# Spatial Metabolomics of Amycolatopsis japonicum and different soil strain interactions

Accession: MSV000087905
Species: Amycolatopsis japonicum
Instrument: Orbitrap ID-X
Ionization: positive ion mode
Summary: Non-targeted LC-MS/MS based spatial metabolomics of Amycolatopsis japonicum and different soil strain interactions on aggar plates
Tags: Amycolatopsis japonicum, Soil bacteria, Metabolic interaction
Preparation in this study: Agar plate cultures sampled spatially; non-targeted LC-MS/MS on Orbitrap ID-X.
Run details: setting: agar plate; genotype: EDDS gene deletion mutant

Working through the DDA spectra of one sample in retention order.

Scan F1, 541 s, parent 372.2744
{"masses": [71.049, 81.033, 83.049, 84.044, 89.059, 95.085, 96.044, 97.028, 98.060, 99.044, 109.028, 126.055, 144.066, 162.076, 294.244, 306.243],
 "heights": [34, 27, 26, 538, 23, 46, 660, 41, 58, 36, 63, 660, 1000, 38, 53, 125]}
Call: The ion is C20H38NO5+.
Annotated peaks: 306.243 = C19H32NO2+ loss of CH6O3 | 144.066 = C6H10NO3+ | 126.055 = C6H8NO2+ | 109.028 = C6H5O2+ | 98.060 = C5H8NO+ | 97.028 = C5H5O2+ | 96.044 = C5H6NO+ | 95.085 = C7H11+ | 84.044 = C4H6NO+

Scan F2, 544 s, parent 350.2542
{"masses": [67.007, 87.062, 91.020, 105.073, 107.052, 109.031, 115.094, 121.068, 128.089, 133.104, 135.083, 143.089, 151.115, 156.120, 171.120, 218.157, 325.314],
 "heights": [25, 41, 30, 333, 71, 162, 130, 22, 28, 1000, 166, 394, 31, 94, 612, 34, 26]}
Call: Not annotated.

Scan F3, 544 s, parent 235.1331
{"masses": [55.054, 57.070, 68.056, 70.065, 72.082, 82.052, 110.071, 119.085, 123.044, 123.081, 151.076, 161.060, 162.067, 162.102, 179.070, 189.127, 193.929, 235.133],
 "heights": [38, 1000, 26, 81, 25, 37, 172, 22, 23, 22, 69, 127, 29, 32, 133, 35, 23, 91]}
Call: The ion is C14H19O3+.
Annotated peaks: 235.133 = precursor | 179.070 = C10H11O3+ loss of C4H8 | 161.060 = C10H9O2+ loss of C4H10O | 151.076 = C9H11O2+ loss of C5H8O | 57.070 = C4H9+ loss of C10H10O3

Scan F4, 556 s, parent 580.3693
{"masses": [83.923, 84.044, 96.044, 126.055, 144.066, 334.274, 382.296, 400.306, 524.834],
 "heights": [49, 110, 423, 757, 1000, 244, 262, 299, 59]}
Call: Likely formula C28H53NO11 ([M+H]+, ion C28H54NO11+). Likely class: Organooxygen compounds.
Ranked candidates for C28H53NO11 [M+H]+: 0.09 CCCCCCCCCCCCCCCC(=O)NC1C(OC2OC(CO)C(O)C(O)C2O)OC(CO)C(O)C1O (in silico) | 0.07 CCCCCCCCCCCCCCCC(=O)NC1C(O)OC(CO)C(OC2OC(CO)C(O)C(O)C2O)C1O (in silico) | 0.03 CCCCCCCCCCCCCCCC(=O)NC1C(OC2C(O)C(O)C(O)C(O)C2O)OC(CO)C(O)C1O (in silico) | 0.81 something else
Annotated peaks: 400.306 = C22H42NO5+ loss of C6H12O6 | 382.296 = C22H40NO4+ loss of C6H14O7 | 144.066 = C6H10NO3+ | 126.055 = C6H8NO2+ | 96.044 = C5H6NO+ | 84.044 = C4H6NO+

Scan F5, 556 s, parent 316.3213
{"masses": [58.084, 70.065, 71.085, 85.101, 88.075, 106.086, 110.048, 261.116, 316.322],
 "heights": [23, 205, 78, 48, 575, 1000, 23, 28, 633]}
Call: The ion is C19H42NO2+.
Annotated peaks: 316.322 = precursor | 85.101 = C6H13+ | 71.085 = C5H11+

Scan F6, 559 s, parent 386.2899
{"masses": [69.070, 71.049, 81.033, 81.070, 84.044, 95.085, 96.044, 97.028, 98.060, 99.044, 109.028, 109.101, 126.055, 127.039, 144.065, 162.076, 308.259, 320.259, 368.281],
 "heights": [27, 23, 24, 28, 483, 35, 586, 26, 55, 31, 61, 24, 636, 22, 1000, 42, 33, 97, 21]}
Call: The ion is C21H40NO5+. Likely class: Organooxygen compounds.
Annotated peaks: 320.259 = C20H34NO2+ loss of CH6O3 | 162.076 = C6H12NO4+ | 144.065 = C6H10NO3+ | 126.055 = C6H8NO2+ | 109.028 = C6H5O2+ | 98.060 = C5H8NO+ | 96.044 = C5H6NO+ | 84.044 = C4H6NO+

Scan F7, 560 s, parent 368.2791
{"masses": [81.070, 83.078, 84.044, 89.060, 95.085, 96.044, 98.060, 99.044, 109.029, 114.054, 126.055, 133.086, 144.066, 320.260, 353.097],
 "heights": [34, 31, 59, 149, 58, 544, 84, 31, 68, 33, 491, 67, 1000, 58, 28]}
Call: The ion is C21H38NO4+.
Annotated peaks: 144.066 = C6H10NO3+ | 126.055 = C6H8NO2+ | 109.029 = C6H5O2+ | 98.060 = C5H8NO+ | 96.044 = C5H6NO+ | 95.085 = C7H11+ | 84.044 = C4H6NO+

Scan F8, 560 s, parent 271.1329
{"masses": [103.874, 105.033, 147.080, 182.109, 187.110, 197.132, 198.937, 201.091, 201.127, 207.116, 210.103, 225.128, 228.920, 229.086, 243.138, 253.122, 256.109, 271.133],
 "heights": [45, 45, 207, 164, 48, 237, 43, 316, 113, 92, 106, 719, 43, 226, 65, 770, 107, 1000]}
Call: The ion is C17H19O3+.
Annotated peaks: 271.133 = precursor | 256.109 = C16H16O3+• | 253.122 = C17H17O2+ loss of H2O | 243.138 = C16H19O2+ loss of CO | 229.086 = C14H13O3+ loss of C3H6 | 225.128 = C16H17O+ loss of CH2O2 | 210.103 = C15H14O+• | 207.116 = C16H15+ loss of CH2O2 + H2O | 201.127 = C14H17O+ loss of C3H2O2 | 201.091 = C13H13O2+ loss of C4H6O | 197.132 = C15H17+ loss of C2H2O3 | 182.109 = C14H14+• | 147.080 = C10H11O+ loss of C7H8O2 | 105.033 = C7H5O+ loss of C10H14O2

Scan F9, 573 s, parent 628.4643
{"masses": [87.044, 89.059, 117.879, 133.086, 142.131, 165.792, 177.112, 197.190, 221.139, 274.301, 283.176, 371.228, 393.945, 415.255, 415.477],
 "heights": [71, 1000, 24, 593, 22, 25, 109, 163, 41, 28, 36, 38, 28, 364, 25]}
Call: Likely formula C31H62O11 ([M+NH4]+, ion C31H66NO11+).
Annotated peaks: 221.139 = C10H21O5+ | 197.190 = C13H25O+ | 177.112 = C8H17O4+ | 133.086 = C6H13O3+ | 89.059 = C4H9O2+ | 87.044 = C4H7O2+

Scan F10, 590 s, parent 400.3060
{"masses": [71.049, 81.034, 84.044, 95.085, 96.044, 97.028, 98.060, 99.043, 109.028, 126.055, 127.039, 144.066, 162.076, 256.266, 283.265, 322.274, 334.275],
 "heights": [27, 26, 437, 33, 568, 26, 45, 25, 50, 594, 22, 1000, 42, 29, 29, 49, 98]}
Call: The ion is C22H42NO5+.
Annotated peaks: 334.275 = C21H36NO2+ loss of CH6O3 | 322.274 = C20H36NO2+ loss of C2H6O3 | 162.076 = C6H12NO4+ | 144.066 = C6H10NO3+ | 126.055 = C6H8NO2+ | 109.028 = C6H5O2+ | 98.060 = C5H8NO+ | 96.044 = C5H6NO+ | 84.044 = C4H6NO+

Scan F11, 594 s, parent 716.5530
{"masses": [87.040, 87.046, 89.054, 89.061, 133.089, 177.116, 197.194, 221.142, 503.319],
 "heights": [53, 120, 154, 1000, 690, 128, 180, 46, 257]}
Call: No annotation.

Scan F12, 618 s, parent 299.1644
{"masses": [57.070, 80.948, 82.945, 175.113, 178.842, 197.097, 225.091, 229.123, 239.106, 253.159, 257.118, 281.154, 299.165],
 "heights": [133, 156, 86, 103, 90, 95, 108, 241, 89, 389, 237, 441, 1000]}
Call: The ion is C19H23O3+.
Annotated peaks: 299.165 = precursor | 281.154 = C19H21O2+ loss of H2O | 257.118 = C16H17O3+ loss of C3H6 | 253.159 = C18H21O+ loss of CH2O2 | 239.106 = C16H15O2+ loss of C3H8O | 229.123 = C15H17O2+ loss of C4H6O | 225.091 = C15H13O2+ loss of C4H10O | 197.097 = C14H13O+ loss of C5H10O2 | 57.070 = C4H9+

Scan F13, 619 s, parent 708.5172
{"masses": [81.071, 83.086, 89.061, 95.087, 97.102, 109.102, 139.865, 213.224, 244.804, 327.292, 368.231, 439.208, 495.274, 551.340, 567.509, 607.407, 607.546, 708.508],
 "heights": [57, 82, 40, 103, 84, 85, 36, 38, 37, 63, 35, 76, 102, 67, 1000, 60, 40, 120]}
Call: Unassigned.

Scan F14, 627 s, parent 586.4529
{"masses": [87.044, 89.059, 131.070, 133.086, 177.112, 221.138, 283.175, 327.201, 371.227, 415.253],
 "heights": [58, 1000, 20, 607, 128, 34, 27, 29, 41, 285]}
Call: Likely formula C29H60O10 ([M+NH4]+, ion C29H64NO10+). Likely class: Organooxygen compounds.
Ranked candidates for C29H60O10 [M+NH4]+: 0.17 CCCCCCCCCCCOCCOCCOCCOCCOCCOCCOCCOCCOCCO | 0.05 CCCCCCCCCC(C)OCCOCCOCCOCCOCCOCCOCCOCCOCCO (in silico) | 0.78 something else
Annotated peaks: 415.253 = C18H39O10+ loss of C11H25N | 371.227 = C16H35O9+ | 177.112 = C8H17O4+ | 133.086 = C6H13O3+ | 89.059 = C4H9O2+ | 87.044 = C4H7O2+

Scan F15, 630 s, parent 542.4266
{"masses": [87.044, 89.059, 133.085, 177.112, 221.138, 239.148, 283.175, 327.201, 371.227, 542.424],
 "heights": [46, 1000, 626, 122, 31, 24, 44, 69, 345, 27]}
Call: Likely formula C27H56O9 ([M+NH4]+, ion C27H60NO9+). Likely class: Organooxygen compounds.
Ranked candidates for C27H56O9 [M+NH4]+: 0.18 CCCCCCCCCCCOCCOCCOCCOCCOCCOCCOCCOCCO | 0.10 CCCCCCCCCC(C)OCCOCCOCCOCCOCCOCCOCCOCCO (in silico) | 0.04 CCCCCCCCC(CC)OCCOCCOCCOCCOCCOCCOCCOCCO (in silico) | 0.68 something else
Annotated peaks: 542.424 = precursor | 371.227 = C16H35O9+ loss of C11H25N | 327.201 = C14H31O8+ | 283.175 = C12H27O7+ | 177.112 = C8H17O4+ | 133.085 = C6H13O3+ | 89.059 = C4H9O2+ | 87.044 = C4H7O2+

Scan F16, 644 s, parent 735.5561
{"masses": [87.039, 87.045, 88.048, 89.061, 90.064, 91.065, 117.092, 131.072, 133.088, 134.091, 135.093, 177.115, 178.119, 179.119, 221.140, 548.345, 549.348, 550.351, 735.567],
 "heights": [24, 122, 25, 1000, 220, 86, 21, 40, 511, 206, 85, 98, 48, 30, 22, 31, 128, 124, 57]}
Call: Not annotated.

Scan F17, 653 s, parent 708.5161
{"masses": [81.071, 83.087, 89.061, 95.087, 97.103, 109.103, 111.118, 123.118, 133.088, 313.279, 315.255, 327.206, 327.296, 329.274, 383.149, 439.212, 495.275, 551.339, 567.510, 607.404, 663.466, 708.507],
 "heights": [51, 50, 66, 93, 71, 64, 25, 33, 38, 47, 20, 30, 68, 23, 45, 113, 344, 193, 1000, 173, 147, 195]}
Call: Not annotated.

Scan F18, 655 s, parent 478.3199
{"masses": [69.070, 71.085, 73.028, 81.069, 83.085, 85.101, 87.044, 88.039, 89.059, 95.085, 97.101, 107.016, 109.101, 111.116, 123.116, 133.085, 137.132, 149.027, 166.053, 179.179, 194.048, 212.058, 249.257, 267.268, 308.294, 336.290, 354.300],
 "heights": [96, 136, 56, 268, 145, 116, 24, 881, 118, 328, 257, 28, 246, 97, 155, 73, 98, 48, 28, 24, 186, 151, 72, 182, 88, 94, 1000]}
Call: Likely formula C24H47NO6S ([M+H]+, ion C24H48NO6S+). Likely class: Carboxylic acids and derivatives.
Annotated peaks: 354.300 = C21H40NO3+ loss of C3H8O3S | 336.290 = C21H38NO2+ loss of C3H10O4S | 308.294 = C20H38NO+ loss of C4H10O5S | 267.268 = C18H35O+ | 249.257 = C18H33+ | 212.058 = C6H14NO5S+ | 194.048 = C6H12NO4S+ | 149.027 = C5H9O3S+ | 137.132 = C10H17+ | 123.116 = C9H15+ | 111.116 = C8H15+ | 109.101 = C8H13+ | 97.101 = C7H13+ | 95.085 = C7H11+ | 88.039 = C3H6NO2+ | 85.101 = C6H13+ | 83.085 = C6H11+ | 81.069 = C6H9+ | 73.028 = C3H5O2+ | 71.085 = C5H11+ | 69.070 = C5H9+

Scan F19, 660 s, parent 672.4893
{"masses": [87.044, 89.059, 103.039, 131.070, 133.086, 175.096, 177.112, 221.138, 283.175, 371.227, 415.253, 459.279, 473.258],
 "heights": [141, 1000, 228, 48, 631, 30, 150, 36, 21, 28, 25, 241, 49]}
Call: Likely formula C33H66O12 ([M+NH4]+, ion C33H70NO12+).
Annotated peaks: 473.258 = C20H41O12+ loss of C13H29N | 459.279 = C20H43O11+ | 177.112 = C8H17O4+ | 133.086 = C6H13O3+ | 131.070 = C6H11O3+ | 103.039 = C4H7O3+ | 89.059 = C4H9O2+ | 87.044 = C4H7O2+

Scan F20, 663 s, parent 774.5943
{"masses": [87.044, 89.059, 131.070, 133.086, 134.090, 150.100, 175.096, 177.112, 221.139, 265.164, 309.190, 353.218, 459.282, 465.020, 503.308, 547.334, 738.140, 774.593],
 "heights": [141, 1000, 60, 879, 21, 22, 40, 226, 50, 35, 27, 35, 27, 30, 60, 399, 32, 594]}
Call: Likely formula C39H80O13 ([M+NH4]+, ion C39H84NO13+).
Ranked candidates for C39H80O13 [M+NH4]+: 0.49 CCCCCCCCCCCCCCCOCCOCCOCCOCCOCCOCCOCCOCCOCCOCCOCCOCCO | 0.51 something else
Annotated peaks: 774.593 = precursor | 547.334 = C24H51O13+ | 221.139 = C10H21O5+ | 177.112 = C8H17O4+ | 175.096 = C8H15O4+ | 133.086 = C6H13O3+ | 131.070 = C6H11O3+ | 89.059 = C4H9O2+ | 87.044 = C4H7O2+
